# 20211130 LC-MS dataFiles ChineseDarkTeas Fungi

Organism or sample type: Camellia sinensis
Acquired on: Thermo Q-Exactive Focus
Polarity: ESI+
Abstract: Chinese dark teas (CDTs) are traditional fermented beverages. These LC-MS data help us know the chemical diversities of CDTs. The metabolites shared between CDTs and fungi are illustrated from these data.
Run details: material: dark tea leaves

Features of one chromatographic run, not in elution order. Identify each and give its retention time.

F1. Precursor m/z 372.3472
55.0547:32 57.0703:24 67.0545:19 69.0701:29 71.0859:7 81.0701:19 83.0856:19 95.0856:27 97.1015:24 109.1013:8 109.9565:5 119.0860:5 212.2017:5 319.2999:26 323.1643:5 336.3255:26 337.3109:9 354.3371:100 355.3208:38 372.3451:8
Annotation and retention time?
Assigned ions: 355.3208 C22H43O3+, 354.3371 C22H44NO2+. C22H46NO3+; most likely C22H45NO3 as [M+H]+. No structure assigned. Confidence 0.89. RT = 1110 s

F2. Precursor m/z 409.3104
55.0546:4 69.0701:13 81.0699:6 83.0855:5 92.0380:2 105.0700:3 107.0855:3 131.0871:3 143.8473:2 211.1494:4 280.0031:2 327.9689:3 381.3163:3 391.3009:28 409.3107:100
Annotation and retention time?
Main product ions: 391.3009 C28H39O+, 69.0701 C5H9+. The ion is C28H41O2+. Class: Steroids and steroid derivatives. Confidence 0.97. RT = 1195 s

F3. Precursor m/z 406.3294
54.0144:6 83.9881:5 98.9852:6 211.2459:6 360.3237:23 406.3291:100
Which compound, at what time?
C23H45NNaO3+; most likely C23H45NO3 as [M+Na]+. No structure assigned. Another ion of the same compound would help confirm this. Confidence 0.93. RT = 1246 s

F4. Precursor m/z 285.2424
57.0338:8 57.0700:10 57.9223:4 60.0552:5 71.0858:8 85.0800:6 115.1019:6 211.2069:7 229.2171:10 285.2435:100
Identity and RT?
Fragments: 229.2171 C14H29O2+, 57.0700 C4H9+. C17H33O3+; most likely C17H32O3 as [M+H]+. No structure assigned. Confidence 0.96. RT = 1147 s

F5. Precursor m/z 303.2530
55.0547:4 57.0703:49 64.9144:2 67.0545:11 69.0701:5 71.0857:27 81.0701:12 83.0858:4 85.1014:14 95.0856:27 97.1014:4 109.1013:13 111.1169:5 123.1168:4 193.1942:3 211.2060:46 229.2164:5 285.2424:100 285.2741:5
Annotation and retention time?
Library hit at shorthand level: MG 14:0 | C17H34O4 | [M+H]+. Compound class: monoacylglycerol. RT = 1146 s

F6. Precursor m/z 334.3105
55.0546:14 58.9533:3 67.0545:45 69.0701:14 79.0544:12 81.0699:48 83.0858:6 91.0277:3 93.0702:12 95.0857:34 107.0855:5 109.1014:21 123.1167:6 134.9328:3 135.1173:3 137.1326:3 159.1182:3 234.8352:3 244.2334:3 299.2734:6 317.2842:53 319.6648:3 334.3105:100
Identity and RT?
Fragment formulas: 317.2842 C22H37O+, 109.1014 C8H13+, 95.0857 C7H11+, 81.0699 C6H9+, 69.0701 C5H9+, 67.0545 C5H7+. The ion is C22H40NO+. Confidence 1.00. RT = 1231 s

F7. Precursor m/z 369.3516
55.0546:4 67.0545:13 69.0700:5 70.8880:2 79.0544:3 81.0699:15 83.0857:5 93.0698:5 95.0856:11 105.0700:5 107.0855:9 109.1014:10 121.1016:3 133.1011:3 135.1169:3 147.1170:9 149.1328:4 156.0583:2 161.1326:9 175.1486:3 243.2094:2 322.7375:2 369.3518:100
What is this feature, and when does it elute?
The ion is C27H45+. Confidence 1.00. RT = 1274 s

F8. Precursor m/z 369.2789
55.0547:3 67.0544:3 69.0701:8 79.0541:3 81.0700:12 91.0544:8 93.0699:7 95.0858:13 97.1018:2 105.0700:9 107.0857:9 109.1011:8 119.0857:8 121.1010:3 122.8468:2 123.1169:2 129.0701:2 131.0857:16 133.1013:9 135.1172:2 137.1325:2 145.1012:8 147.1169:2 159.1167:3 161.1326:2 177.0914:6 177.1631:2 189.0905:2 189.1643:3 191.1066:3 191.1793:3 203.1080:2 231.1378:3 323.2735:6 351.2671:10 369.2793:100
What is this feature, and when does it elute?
The ion is C25H37O2+. Confidence 1.00. RT = 1113 s

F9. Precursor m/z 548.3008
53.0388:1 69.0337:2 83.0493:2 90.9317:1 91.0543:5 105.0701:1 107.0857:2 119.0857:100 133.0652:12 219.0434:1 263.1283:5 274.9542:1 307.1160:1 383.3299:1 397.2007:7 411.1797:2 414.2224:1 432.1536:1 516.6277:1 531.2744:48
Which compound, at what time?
Best ion formula, uncertain: C33H42NO6+. Confidence 0.90. RT = 1175 s
